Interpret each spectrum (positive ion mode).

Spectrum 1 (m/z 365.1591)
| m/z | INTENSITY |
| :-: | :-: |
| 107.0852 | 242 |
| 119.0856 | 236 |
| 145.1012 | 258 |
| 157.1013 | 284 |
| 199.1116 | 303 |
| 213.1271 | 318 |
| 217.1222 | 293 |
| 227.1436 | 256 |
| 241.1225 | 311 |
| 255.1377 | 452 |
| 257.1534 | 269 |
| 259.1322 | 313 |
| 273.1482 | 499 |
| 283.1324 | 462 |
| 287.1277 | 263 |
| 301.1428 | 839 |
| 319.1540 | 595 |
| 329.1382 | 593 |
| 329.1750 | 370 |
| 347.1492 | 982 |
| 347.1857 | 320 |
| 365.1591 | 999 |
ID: Ion formula C19H25O7+; adduct and structure open. Confidence 1.00. Eluted at 5.5 min.
Peaks:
- 107.0852 C8H11+
- 119.0856 C9H11+
- 145.1012 C11H13+
- 157.1013 C12H13+
- 199.1116 C14H15O+
- 213.1271 C15H17O+
- 217.1222 C14H17O2+
- 227.1436 C16H19O+
- 241.1225 C16H17O2+
- 255.1377 C17H19O2+
- 257.1534 C17H21O2+
- 259.1322 C16H19O3+
- 273.1482 C17H21O3+ (C2H4O4 lost)
- 283.1324 C18H19O3+ (CH6O4 lost)
- 287.1277 C17H19O4+ (C2H6O3 lost)
- 301.1428 C18H21O4+ (CH2O2 + H2O lost)
- 319.1540 C18H23O5+ (CH2O2 lost)
- 329.1382 C19H21O5+ (2 H2O lost)
- 347.1492 C19H23O6+ (H2O lost)
- 365.1591 precursor

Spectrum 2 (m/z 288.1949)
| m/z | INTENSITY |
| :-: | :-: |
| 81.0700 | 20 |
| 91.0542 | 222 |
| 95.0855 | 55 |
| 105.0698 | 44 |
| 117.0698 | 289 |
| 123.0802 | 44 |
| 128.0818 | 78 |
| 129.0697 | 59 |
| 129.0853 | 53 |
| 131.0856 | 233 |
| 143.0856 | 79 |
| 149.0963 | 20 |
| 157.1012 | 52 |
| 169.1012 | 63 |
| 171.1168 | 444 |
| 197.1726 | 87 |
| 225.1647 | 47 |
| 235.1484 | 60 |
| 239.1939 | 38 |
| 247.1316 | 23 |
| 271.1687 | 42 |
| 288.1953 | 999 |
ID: Ion formula C18H26NO2+; adduct and structure open. Confidence 0.99. Eluted at 5.7 min.
Peaks:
- 81.0700 C6H9+
- 91.0542 C7H7+
- 95.0855 C7H11+
- 105.0698 C8H9+
- 117.0698 C9H9+
- 123.0802 C8H11O+
- 129.0697 C10H9+
- 131.0856 C10H11+
- 143.0856 C11H11+
- 149.0963 C10H13O+
- 157.1012 C12H13+
- 169.1012 C13H13+
- 171.1168 C13H15+
- 225.1647 C17H21+ (CH5NO2 lost)
- 235.1484 C18H19+ (2 H2O + NH3 lost)
- 271.1687 C18H23O2+ (NH3 lost)
- 288.1953 precursor

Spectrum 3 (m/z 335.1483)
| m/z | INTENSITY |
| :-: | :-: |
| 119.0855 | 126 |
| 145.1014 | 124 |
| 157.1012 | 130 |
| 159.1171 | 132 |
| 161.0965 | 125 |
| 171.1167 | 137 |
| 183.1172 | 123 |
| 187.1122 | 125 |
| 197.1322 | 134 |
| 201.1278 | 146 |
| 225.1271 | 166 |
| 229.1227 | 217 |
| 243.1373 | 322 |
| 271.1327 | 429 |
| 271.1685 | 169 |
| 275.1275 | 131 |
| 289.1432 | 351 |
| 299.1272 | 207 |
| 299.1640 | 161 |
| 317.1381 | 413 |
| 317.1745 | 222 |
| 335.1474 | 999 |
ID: Ion formula C18H23O6+; adduct and structure open. Confidence 1.00. Eluted at 5.7 min.
Peaks:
- 119.0855 C9H11+
- 145.1014 C11H13+
- 157.1012 C12H13+
- 159.1171 C12H15+
- 161.0965 C11H13O+
- 171.1167 C13H15+
- 183.1172 C14H15+
- 187.1122 C13H15O+
- 197.1322 C15H17+
- 201.1278 C14H17O+
- 225.1271 C16H17O+
- 229.1227 C15H17O2+
- 243.1373 C16H19O2+ (C2H4O4 lost)
- 271.1327 C17H19O3+ (CH2O2 + H2O lost)
- 275.1275 C16H19O4+ (C2H4O2 lost)
- 289.1432 C17H21O4+ (CH2O2 lost)
- 299.1272 C18H19O4+ (2 H2O lost)
- 317.1381 C18H21O5+ (H2O lost)
- 335.1474 precursor

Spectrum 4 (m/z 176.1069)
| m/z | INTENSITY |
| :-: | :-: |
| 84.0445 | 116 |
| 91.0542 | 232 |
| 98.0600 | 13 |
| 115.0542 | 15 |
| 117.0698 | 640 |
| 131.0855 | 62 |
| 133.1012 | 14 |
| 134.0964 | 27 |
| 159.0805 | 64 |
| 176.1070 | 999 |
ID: C11H14NO+; most likely C11H13NO as [M+H]+. No structure assigned. Confidence 0.93. Eluted at 5.7 min.
Peaks:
- 84.0445 C4H6NO+ (C7H8 lost)
- 91.0542 C7H7+ (C4H7NO lost)
- 117.0698 C9H9+ (C2H5NO lost)
- 131.0855 C10H11+ (CH3NO lost)
- 134.0964 C9H12N+ (C2H2O lost)
- 159.0805 C11H11O+ (NH3 lost)
- 176.1070 precursor
Possible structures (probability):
- O=C1CCC(Cc2ccccc2)N1 as [M+H]+ (0.16)
- 4-amino-5-phenylpentanoic acid, NC(CCC(=O)O)Cc1ccccc1 as [M+H-H2O]+ (0.03)
- something else (0.81)

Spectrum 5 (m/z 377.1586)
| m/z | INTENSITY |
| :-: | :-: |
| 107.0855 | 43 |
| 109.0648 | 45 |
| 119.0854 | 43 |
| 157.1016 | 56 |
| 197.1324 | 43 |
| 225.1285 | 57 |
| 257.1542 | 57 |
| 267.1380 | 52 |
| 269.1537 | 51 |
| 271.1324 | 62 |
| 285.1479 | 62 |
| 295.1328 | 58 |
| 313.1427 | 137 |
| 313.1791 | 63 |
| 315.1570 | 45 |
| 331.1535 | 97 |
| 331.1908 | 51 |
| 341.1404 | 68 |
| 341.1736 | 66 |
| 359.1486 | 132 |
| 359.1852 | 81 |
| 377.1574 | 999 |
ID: Ion formula C20H25O7+; adduct and structure open. Confidence 1.00. Eluted at 6.0 min.
Peaks:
- 107.0855 C8H11+
- 109.0648 C7H9O+
- 119.0854 C9H11+
- 157.1016 C12H13+
- 197.1324 C15H17+
- 257.1542 C17H21O2+
- 267.1380 C18H19O2+
- 269.1537 C18H21O2+
- 271.1324 C17H19O3+
- 285.1479 C18H21O3+ (C2H4O4 lost)
- 295.1328 C19H19O3+ (CH6O4 lost)
- 313.1427 C19H21O4+ (CH2O2 + H2O lost)
- 331.1535 C19H23O5+ (CH2O2 lost)
- 359.1486 C20H23O6+ (H2O lost)
- 377.1574 precursor

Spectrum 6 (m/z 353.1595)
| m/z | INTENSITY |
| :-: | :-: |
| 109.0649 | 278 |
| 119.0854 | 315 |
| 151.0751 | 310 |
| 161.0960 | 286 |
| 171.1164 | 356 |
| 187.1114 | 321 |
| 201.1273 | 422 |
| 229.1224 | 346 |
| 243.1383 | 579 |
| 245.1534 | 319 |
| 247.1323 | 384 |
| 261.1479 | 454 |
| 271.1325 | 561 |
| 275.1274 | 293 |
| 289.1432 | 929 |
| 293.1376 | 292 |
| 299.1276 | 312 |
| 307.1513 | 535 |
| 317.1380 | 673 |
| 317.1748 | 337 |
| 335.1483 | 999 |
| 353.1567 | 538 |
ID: Not annotated. Eluted at 5.8 min.

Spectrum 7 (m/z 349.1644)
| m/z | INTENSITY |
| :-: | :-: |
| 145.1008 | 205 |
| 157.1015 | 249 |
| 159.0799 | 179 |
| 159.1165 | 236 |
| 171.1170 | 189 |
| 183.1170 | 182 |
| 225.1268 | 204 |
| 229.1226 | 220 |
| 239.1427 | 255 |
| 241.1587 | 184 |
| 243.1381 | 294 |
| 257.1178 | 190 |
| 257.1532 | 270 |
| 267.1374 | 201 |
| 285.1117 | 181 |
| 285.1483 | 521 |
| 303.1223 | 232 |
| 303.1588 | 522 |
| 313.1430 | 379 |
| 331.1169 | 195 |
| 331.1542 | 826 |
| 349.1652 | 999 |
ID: Ion formula C19H25O6+; adduct and structure open. Confidence 1.00. Eluted at 5.6 min.
Peaks:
- 145.1008 C11H13+
- 157.1015 C12H13+
- 159.0799 C11H11O+
- 159.1165 C12H15+
- 171.1170 C13H15+
- 183.1170 C14H15+
- 225.1268 C16H17O+
- 229.1226 C15H17O2+
- 239.1427 C17H19O+
- 241.1587 C17H21O+
- 243.1381 C16H19O2+
- 257.1178 C16H17O3+ (C3H8O3 lost)
- 257.1532 C17H21O2+ (C2H4O4 lost)
- 267.1374 C18H19O2+ (CH6O4 lost)
- 285.1117 C17H17O4+ (C2H8O2 lost)
- 285.1483 C18H21O3+ (CH2O2 + H2O lost)
- 303.1223 C17H19O5+ (C2H6O lost)
- 303.1588 C18H23O4+ (CH2O2 lost)
- 313.1430 C19H21O4+ (2 H2O lost)
- 331.1542 C19H23O5+ (H2O lost)
- 349.1652 precursor

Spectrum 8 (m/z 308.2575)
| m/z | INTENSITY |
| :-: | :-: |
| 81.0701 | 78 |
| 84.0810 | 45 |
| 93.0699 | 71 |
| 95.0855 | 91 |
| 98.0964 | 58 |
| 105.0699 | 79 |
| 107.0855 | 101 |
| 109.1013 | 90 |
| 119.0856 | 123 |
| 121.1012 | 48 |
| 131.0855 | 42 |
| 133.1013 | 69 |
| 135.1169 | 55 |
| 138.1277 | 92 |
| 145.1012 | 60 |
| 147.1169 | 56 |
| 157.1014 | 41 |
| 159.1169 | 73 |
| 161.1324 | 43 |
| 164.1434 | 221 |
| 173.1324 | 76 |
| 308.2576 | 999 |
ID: Ion formula C19H34NO2+; adduct and structure open. Confidence 0.94. Eluted at 5.9 min.
Peaks:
- 81.0701 C6H9+
- 84.0810 C5H10N+
- 93.0699 C7H9+
- 95.0855 C7H11+
- 98.0964 C6H12N+
- 105.0699 C8H9+
- 107.0855 C8H11+
- 109.1013 C8H13+
- 119.0856 C9H11+
- 121.1012 C9H13+
- 131.0855 C10H11+
- 133.1013 C10H13+
- 135.1169 C10H15+
- 138.1277 C9H16N+
- 145.1012 C11H13+
- 147.1169 C11H15+
- 157.1014 C12H13+
- 159.1169 C12H15+
- 161.1324 C12H17+
- 164.1434 C11H18N+
- 308.2576 precursor

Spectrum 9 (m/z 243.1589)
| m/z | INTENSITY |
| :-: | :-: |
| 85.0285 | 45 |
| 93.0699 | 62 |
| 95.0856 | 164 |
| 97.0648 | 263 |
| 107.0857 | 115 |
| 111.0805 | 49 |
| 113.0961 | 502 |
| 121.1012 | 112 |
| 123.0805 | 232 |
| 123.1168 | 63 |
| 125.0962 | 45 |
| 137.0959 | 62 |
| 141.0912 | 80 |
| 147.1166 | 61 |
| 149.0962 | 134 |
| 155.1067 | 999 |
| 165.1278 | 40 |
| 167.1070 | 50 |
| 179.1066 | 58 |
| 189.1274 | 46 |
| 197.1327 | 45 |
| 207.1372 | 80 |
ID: C13H23O4+; most likely C13H22O4 as [M+H]+. No structure assigned. Confidence 0.94. Eluted at 5.5 min.
Peaks:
- 85.0285 C4H5O2+
- 93.0699 C7H9+
- 95.0856 C7H11+
- 97.0648 C6H9O+
- 107.0857 C8H11+
- 111.0805 C7H11O+
- 113.0961 C7H13O+
- 121.1012 C9H13+
- 123.0805 C8H11O+
- 123.1168 C9H15+
- 125.0962 C8H13O+
- 137.0959 C9H13O+
- 141.0912 C8H13O2+
- 147.1166 C11H15+ (C2H8O4 lost)
- 149.0962 C10H13O+ (C3H10O3 lost)
- 155.1067 C9H15O2+ (C4H8O2 lost)
- 167.1070 C10H15O2+ (C3H8O2 lost)
- 179.1066 C11H15O2+ (C2H8O2 lost)
- 189.1274 C13H17O+ (3 H2O lost)
- 207.1372 C13H19O2+ (2 H2O lost)

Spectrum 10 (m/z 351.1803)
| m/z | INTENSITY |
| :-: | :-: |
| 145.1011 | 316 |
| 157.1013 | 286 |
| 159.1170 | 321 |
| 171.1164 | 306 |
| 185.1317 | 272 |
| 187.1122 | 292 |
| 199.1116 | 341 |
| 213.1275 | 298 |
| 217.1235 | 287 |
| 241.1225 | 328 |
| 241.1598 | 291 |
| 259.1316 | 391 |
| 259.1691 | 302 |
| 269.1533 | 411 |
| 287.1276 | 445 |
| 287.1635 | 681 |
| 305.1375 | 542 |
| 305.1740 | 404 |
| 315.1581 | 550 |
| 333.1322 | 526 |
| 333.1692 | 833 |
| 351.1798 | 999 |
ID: C19H27O6+; most likely C19H26O6 as [M+H]+. No structure assigned. Confidence 0.92. Eluted at 6.0 min.
Peaks:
- 145.1011 C11H13+
- 157.1013 C12H13+
- 159.1170 C12H15+
- 171.1164 C13H15+
- 185.1317 C14H17+
- 187.1122 C13H15O+
- 199.1116 C14H15O+
- 213.1275 C15H17O+
- 241.1225 C16H17O2+
- 241.1598 C17H21O+
- 259.1691 C17H23O2+ (C2H4O4 lost)
- 269.1533 C18H21O2+ (CH6O4 lost)
- 287.1276 C17H19O4+ (C2H8O2 lost)
- 287.1635 C18H23O3+ (CH2O2 + H2O lost)
- 305.1375 C17H21O5+ (C2H6O lost)
- 305.1740 C18H25O4+ (CH2O2 lost)
- 315.1581 C19H23O4+ (2 H2O lost)
- 333.1692 C19H25O5+ (H2O lost)
- 351.1798 precursor

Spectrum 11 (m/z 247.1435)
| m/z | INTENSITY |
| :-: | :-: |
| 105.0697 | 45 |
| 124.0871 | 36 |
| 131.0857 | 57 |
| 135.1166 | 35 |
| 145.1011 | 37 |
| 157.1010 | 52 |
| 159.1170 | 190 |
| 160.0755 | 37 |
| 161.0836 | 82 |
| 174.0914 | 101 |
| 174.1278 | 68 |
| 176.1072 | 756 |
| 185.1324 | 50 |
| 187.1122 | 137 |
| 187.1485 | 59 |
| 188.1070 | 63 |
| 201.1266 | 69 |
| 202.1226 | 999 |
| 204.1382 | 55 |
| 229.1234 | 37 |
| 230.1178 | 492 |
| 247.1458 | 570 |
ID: Not annotated. Eluted at 5.5 min.

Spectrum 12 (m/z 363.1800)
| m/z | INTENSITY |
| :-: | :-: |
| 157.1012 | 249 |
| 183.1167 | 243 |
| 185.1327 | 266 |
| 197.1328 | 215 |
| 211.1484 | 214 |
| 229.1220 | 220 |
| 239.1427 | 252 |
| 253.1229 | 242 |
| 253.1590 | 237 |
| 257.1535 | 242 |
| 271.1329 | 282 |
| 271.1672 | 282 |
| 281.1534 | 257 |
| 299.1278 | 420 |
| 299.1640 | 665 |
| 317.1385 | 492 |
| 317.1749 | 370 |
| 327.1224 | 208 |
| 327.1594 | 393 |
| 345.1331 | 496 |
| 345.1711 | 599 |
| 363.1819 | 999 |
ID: C20H27O6+; most likely C20H26O6 as [M+H]+. No structure assigned. Confidence 0.90. Eluted at 5.5 min.
Peaks:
- 157.1012 C12H13+
- 183.1167 C14H15+
- 185.1327 C14H17+
- 197.1328 C15H17+
- 211.1484 C16H19+
- 229.1220 C15H17O2+
- 239.1427 C17H19O+
- 253.1229 C17H17O2+
- 253.1590 C18H21O+
- 257.1535 C17H21O2+
- 271.1329 C17H19O3+ (C3H8O3 lost)
- 281.1534 C19H21O2+ (CH6O4 lost)
- 299.1278 C18H19O4+ (C2H8O2 lost)
- 299.1640 C19H23O3+ (CH2O2 + H2O lost)
- 317.1385 C18H21O5+ (C2H6O lost)
- 317.1749 C19H25O4+ (CH2O2 lost)
- 327.1594 C20H23O4+ (2 H2O lost)
- 345.1711 C20H25O5+ (H2O lost)
- 363.1819 precursor

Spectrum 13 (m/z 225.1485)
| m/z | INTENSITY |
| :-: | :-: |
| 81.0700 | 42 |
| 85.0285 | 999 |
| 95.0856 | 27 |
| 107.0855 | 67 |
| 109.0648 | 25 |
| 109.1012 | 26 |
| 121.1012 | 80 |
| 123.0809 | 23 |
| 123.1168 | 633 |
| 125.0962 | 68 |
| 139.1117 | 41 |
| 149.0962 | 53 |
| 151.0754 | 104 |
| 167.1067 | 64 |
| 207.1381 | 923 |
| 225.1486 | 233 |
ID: C13H21O3+; most likely C13H20O3 as [M+H]+. No structure assigned. Confidence 0.96. Eluted at 5.9 min.
Peaks:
- 81.0700 C6H9+
- 85.0285 C4H5O2+
- 107.0855 C8H11+
- 121.1012 C9H13+
- 123.1168 C9H15+
- 125.0962 C8H13O+
- 139.1117 C9H15O+ (C4H6O2 lost)
- 149.0962 C10H13O+ (C3H8O2 lost)
- 151.0754 C9H11O2+ (C4H10O lost)
- 167.1067 C10H15O2+ (C3H6O lost)
- 207.1381 C13H19O2+ (H2O lost)
- 225.1486 precursor

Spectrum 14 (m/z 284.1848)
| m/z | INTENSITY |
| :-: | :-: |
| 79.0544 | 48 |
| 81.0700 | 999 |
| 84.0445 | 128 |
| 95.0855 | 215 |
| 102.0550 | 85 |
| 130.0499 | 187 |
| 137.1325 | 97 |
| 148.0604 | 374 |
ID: [M]+ of N-geranyl-L-glutamic acid (C15H26NO4); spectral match. CC(C)=CCCC(C)=CC[NH2+]C(CCC(=O)O)C(=O)O. Eluted at 5.7 min.
Peaks:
- 79.0544 C6H7+
- 81.0700 C6H9+
- 84.0445 C4H6NO+
- 95.0855 C7H11+
- 102.0550 C4H8NO2+
- 130.0499 C5H8NO3+
- 137.1325 C10H17+ from *CC=C(C)CCC=C(C)C
- 148.0604 C5H10NO4+

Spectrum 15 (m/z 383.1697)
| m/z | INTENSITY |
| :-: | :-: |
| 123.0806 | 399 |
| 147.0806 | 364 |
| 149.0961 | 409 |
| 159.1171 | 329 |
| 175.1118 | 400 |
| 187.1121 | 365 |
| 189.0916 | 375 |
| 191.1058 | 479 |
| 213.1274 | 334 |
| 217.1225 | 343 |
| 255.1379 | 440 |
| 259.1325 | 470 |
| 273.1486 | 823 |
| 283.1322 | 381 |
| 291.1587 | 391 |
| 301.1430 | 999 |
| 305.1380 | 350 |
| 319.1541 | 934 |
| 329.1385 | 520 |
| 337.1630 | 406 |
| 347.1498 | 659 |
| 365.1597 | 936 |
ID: C19H27O8+; most likely C19H26O8 as [M+H]+. No structure assigned. Confidence 0.94. Eluted at 5.7 min.
Peaks:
- 123.0806 C8H11O+
- 147.0806 C10H11O+
- 149.0961 C10H13O+
- 159.1171 C12H15+
- 175.1118 C12H15O+
- 187.1121 C13H15O+
- 189.0916 C12H13O2+
- 191.1058 C12H15O2+
- 213.1274 C15H17O+
- 217.1225 C14H17O2+
- 255.1379 C17H19O2+
- 259.1325 C16H19O3+
- 273.1486 C17H21O3+
- 283.1322 C18H19O3+
- 291.1587 C17H23O4+ (C2H4O4 lost)
- 301.1430 C18H21O4+ (CH6O4 lost)
- 305.1380 C17H21O5+ (C2H6O3 lost)
- 319.1541 C18H23O5+ (CH2O2 + H2O lost)
- 329.1385 C19H21O5+ (3 H2O lost)
- 347.1498 C19H23O6+ (2 H2O lost)
- 365.1597 C19H25O7+ (H2O lost)

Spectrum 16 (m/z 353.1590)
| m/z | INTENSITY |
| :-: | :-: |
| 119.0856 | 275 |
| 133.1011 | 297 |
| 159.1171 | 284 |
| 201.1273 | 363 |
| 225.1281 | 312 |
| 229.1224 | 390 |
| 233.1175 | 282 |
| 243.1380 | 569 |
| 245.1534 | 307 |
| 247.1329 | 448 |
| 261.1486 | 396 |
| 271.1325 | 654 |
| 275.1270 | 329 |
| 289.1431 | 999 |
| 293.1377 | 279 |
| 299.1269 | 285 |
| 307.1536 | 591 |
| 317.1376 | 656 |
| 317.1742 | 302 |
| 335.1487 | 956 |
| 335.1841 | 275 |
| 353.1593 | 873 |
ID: C18H25O7+; most likely C18H24O7 as [M+H]+. No structure assigned. Confidence 0.86. Eluted at 5.7 min.
Peaks:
- 119.0856 C9H11+
- 133.1011 C10H13+
- 159.1171 C12H15+
- 201.1273 C14H17O+
- 225.1281 C16H17O+
- 229.1224 C15H17O2+
- 233.1175 C14H17O3+
- 243.1380 C16H19O2+
- 245.1534 C16H21O2+
- 247.1329 C15H19O3+
- 261.1486 C16H21O3+ (C2H4O4 lost)
- 271.1325 C17H19O3+ (CH6O4 lost)
- 275.1270 C16H19O4+ (C2H6O3 lost)
- 289.1431 C17H21O4+ (CH2O2 + H2O lost)
- 293.1377 C16H21O5+ (C2H4O2 lost)
- 299.1269 C18H19O4+ (3 H2O lost)
- 307.1536 C17H23O5+ (CH2O2 lost)
- 317.1376 C18H21O5+ (2 H2O lost)
- 335.1487 C18H23O6+ (H2O lost)
- 353.1593 precursor

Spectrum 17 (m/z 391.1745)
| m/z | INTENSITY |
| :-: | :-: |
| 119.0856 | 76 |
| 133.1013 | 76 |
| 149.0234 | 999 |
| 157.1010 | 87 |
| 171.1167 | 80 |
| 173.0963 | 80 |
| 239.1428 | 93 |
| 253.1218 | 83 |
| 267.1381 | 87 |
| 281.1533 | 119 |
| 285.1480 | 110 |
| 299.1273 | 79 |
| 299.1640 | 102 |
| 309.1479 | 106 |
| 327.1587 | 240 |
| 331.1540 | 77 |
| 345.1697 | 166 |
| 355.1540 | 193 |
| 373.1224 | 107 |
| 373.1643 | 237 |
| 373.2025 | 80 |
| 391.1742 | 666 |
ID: Ion formula C21H27O7+; adduct and structure open. Confidence 1.00. Eluted at 5.9 min.
Peaks:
- 119.0856 C9H11+
- 133.1013 C10H13+
- 149.0234 C8H5O3+
- 157.1010 C12H13+
- 171.1167 C13H15+
- 173.0963 C12H13O+
- 239.1428 C17H19O+
- 253.1218 C17H17O2+
- 267.1381 C18H19O2+
- 281.1533 C19H21O2+
- 285.1480 C18H21O3+
- 299.1273 C18H19O4+ (C3H8O3 lost)
- 299.1640 C19H23O3+ (C2H4O4 lost)
- 309.1479 C20H21O3+ (CH6O4 lost)
- 327.1587 C20H23O4+ (CH2O2 + H2O lost)
- 331.1540 C19H23O5+ (C2H4O2 lost)
- 345.1697 C20H25O5+ (CH2O2 lost)
- 355.1540 C21H23O5+ (2 H2O lost)
- 373.1643 C21H25O6+ (H2O lost)
- 391.1742 precursor

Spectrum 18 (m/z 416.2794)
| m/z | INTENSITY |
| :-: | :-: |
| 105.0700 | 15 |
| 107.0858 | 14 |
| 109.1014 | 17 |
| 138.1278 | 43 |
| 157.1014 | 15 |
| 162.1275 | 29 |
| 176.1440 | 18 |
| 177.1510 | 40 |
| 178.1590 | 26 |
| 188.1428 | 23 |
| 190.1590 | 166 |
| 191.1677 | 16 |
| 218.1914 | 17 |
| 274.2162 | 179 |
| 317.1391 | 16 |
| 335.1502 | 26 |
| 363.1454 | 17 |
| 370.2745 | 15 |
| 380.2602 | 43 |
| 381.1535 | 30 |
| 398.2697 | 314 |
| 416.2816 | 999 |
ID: C25H38NO4+; most likely C25H37NO4 as [M+H]+. No structure assigned. Confidence 0.80. Eluted at 5.4 min.
Peaks:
- 105.0700 C8H9+
- 107.0858 C8H11+
- 109.1014 C8H13+
- 138.1278 C9H16N+
- 157.1014 C12H13+
- 162.1275 C11H16N+
- 176.1440 C12H18N+
- 177.1510 C12H19N+•
- 178.1590 C12H20N+
- 188.1428 C13H18N+
- 190.1590 C13H20N+
- 218.1914 C15H24N+
- 274.2162 C18H28NO+
- 370.2745 C24H36NO2+ (CH2O2 lost)
- 380.2602 C25H34NO2+ (2 H2O lost)
- 398.2697 C25H36NO3+ (H2O lost)
- 416.2816 precursor
Possible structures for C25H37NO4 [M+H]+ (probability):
- Phomacin C, CC1=CC2C=C(C)C(C)C3C(CC(C)C)NC(=O)C23C(=O)C=CC(O)CC(CO)C1 (0.09)
- Cytochrysin B, CC1=CC2C=C(C)C(C)C3C(CC(C)C)NC(=O)C23OC(=O)C=CC(O)CC(C)C1 (0.04)
- something else (0.87)

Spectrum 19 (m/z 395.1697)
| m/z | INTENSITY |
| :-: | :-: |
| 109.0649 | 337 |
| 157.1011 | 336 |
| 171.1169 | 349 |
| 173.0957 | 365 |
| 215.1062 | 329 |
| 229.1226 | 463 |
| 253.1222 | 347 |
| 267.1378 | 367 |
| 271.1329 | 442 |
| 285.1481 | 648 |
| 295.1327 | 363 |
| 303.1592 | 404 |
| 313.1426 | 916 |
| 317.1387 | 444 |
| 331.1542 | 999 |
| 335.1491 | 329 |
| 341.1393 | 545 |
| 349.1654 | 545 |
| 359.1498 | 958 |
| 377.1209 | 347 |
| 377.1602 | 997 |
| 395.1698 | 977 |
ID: C20H27O8+; most likely C20H26O8 as [M+H]+. No structure assigned. Confidence 0.95. Eluted at 5.3 min.
Peaks:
- 109.0649 C7H9O+
- 157.1011 C12H13+
- 171.1169 C13H15+
- 173.0957 C12H13O+
- 215.1062 C14H15O2+
- 229.1226 C15H17O2+
- 253.1222 C17H17O2+
- 267.1378 C18H19O2+
- 271.1329 C17H19O3+
- 285.1481 C18H21O3+
- 295.1327 C19H19O3+
- 303.1592 C18H23O4+ (C2H4O4 lost)
- 313.1426 C19H21O4+ (CH6O4 lost)
- 317.1387 C18H21O5+ (C2H6O3 lost)
- 331.1542 C19H23O5+ (CH2O2 + H2O lost)
- 335.1491 C18H23O6+ (C2H4O2 lost)
- 341.1393 C20H21O5+ (3 H2O lost)
- 349.1654 C19H25O6+ (CH2O2 lost)
- 359.1498 C20H23O6+ (2 H2O lost)
- 377.1602 C20H25O7+ (H2O lost)
- 395.1698 precursor

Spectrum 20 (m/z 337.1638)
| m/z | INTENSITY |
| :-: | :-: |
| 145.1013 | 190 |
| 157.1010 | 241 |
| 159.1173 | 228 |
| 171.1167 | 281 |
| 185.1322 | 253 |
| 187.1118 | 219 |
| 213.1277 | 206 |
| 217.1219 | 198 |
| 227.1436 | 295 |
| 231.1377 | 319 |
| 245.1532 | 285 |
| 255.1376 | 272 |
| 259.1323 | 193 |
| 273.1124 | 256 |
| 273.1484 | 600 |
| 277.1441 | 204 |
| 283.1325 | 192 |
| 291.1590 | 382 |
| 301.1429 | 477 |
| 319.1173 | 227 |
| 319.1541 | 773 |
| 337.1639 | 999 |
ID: Ion formula C18H25O6+; adduct and structure open. Confidence 1.00. Eluted at 5.7 min.
Peaks:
- 145.1013 C11H13+
- 157.1010 C12H13+
- 159.1173 C12H15+
- 171.1167 C13H15+
- 185.1322 C14H17+
- 187.1118 C13H15O+
- 213.1277 C15H17O+
- 217.1219 C14H17O2+
- 227.1436 C16H19O+
- 231.1377 C15H19O2+
- 245.1532 C16H21O2+ (C2H4O4 lost)
- 255.1376 C17H19O2+ (CH6O4 lost)
- 259.1323 C16H19O3+ (C2H6O3 lost)
- 273.1124 C16H17O4+ (C2H8O2 lost)
- 273.1484 C17H21O3+ (CH2O2 + H2O lost)
- 277.1441 C16H21O4+ (C2H4O2 lost)
- 283.1325 C18H19O3+ (3 H2O lost)
- 291.1590 C17H23O4+ (CH2O2 lost)
- 301.1429 C18H21O4+ (2 H2O lost)
- 319.1541 C18H23O5+ (H2O lost)
- 337.1639 precursor

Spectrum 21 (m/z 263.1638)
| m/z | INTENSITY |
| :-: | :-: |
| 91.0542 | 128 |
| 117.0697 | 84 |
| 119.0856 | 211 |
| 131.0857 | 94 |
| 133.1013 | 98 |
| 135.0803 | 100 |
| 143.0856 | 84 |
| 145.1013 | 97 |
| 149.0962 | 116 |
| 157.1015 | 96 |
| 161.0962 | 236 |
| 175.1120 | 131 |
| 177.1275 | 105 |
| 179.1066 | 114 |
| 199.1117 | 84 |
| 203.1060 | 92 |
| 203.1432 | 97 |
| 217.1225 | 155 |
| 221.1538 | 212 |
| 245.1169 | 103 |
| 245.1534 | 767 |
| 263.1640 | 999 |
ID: Ion formula C16H23O3+; adduct and structure open. Confidence 1.00. Eluted at 5.8 min.
Peaks:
- 91.0542 C7H7+
- 117.0697 C9H9+
- 119.0856 C9H11+
- 131.0857 C10H11+
- 133.1013 C10H13+
- 135.0803 C9H11O+
- 143.0856 C11H11+
- 145.1013 C11H13+
- 149.0962 C10H13O+
- 157.1015 C12H13+
- 161.0962 C11H13O+
- 175.1120 C12H15O+ (C4H8O2 lost)
- 177.1275 C12H17O+ (C4H6O2 lost)
- 179.1066 C11H15O2+ (C5H8O lost)
- 199.1117 C14H15O+ (C2H8O2 lost)
- 203.1060 C13H15O2+ (C3H8O lost)
- 203.1432 C14H19O+ (C2H4O2 lost)
- 217.1225 C14H17O2+ (C2H6O lost)
- 221.1538 C14H21O2+ (C2H2O lost)
- 245.1534 C16H21O2+ (H2O lost)
- 263.1640 precursor

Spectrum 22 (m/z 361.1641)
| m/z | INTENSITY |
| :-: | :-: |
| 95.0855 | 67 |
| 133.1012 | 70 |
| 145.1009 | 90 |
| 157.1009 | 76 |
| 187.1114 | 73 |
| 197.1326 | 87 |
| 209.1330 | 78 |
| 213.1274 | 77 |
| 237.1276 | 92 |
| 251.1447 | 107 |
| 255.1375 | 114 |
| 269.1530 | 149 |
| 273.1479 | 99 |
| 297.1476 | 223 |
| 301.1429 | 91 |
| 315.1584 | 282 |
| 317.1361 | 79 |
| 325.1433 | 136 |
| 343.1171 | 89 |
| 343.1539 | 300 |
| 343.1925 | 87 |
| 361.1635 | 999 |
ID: Ion formula C20H25O6+; adduct and structure open. Confidence 1.00. Eluted at 5.8 min.
Peaks:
- 95.0855 C7H11+
- 133.1012 C10H13+
- 145.1009 C11H13+
- 157.1009 C12H13+
- 187.1114 C13H15O+
- 197.1326 C15H17+
- 209.1330 C16H17+
- 213.1274 C15H17O+
- 237.1276 C17H17O+
- 255.1375 C17H19O2+
- 269.1530 C18H21O2+ (C2H4O4 lost)
- 273.1479 C17H21O3+ (C3H4O3 lost)
- 297.1476 C19H21O3+ (CH2O2 + H2O lost)
- 301.1429 C18H21O4+ (C2H4O2 lost)
- 315.1584 C19H23O4+ (CH2O2 lost)
- 325.1433 C20H21O4+ (2 H2O lost)
- 343.1539 C20H23O5+ (H2O lost)
- 361.1635 precursor

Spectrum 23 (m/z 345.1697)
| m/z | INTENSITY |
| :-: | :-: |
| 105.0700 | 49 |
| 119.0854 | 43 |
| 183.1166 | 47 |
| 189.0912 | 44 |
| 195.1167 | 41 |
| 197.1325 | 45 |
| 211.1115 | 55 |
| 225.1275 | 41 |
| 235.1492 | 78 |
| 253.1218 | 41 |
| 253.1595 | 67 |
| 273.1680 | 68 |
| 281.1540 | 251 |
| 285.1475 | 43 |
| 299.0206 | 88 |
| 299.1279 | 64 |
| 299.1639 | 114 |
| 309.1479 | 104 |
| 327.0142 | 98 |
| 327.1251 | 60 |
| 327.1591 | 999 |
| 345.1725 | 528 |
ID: Unassigned. Eluted at 5.6 min.

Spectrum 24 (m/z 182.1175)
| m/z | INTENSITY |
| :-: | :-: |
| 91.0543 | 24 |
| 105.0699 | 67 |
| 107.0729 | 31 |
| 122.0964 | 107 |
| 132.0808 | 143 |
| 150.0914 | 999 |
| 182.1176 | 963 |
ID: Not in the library, but it fragments like 5-acetyl-2,6-dimethyl-2,3-dihydro-1H-pyridin-4-one (CC(=O)C1=C(C)NC(C)CC1=O) offset by +14.0157 = +CH2. Formula C10H15NO2, [M+H]+. Probably one more CH2 (methylated form or homolog); the site is not known. Treat the relationship as a lead only. Eluted at 5.9 min.
Peaks:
- 91.0543 C7H7+ (C3H9NO2 lost)
- 105.0699 C8H9+ (C2H7NO2 lost)
- 122.0964 C8H12N+ (C2H4O2 lost)
- 132.0808 C9H10N+ (CH6O2 lost)
- 150.0914 C9H12NO+ (CH4O lost)
- 182.1176 precursor

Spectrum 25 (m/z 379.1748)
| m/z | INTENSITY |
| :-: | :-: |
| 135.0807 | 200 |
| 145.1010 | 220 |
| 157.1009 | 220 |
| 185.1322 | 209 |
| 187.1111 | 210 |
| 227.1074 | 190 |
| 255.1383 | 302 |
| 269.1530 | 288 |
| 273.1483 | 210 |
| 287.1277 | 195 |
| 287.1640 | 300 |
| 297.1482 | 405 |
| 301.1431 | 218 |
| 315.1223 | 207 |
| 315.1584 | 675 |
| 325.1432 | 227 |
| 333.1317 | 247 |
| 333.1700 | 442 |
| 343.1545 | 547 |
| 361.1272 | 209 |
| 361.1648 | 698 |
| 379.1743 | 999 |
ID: C20H27O7+; most likely C20H26O7 as [M+H]+. No structure assigned. Confidence 0.94. Eluted at 5.7 min.
Peaks:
- 135.0807 C9H11O+
- 145.1010 C11H13+
- 157.1009 C12H13+
- 185.1322 C14H17+
- 187.1111 C13H15O+
- 227.1074 C15H15O2+
- 255.1383 C17H19O2+
- 269.1530 C18H21O2+
- 273.1483 C17H21O3+
- 287.1277 C17H19O4+ (C3H8O3 lost)
- 287.1640 C18H23O3+ (C2H4O4 lost)
- 297.1482 C19H21O3+ (CH6O4 lost)
- 301.1431 C18H21O4+ (C2H6O3 lost)
- 315.1223 C18H19O5+ (C2H8O2 lost)
- 315.1584 C19H23O4+ (CH2O2 + H2O lost)
- 325.1432 C20H21O4+ (3 H2O lost)
- 333.1700 C19H25O5+ (CH2O2 lost)
- 343.1545 C20H23O5+ (2 H2O lost)
- 361.1648 C20H25O6+ (H2O lost)
- 379.1743 precursor

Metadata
Source given for the study: environmental samples
Acquired on: Q Exactive
Study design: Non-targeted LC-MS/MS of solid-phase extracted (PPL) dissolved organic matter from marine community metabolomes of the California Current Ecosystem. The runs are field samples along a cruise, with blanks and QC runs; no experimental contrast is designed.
Material: seawater dissolved organic matter
Method: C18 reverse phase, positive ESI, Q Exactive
Latitude and longitude as deposited: 34.85 N, 121.56 W
Extract: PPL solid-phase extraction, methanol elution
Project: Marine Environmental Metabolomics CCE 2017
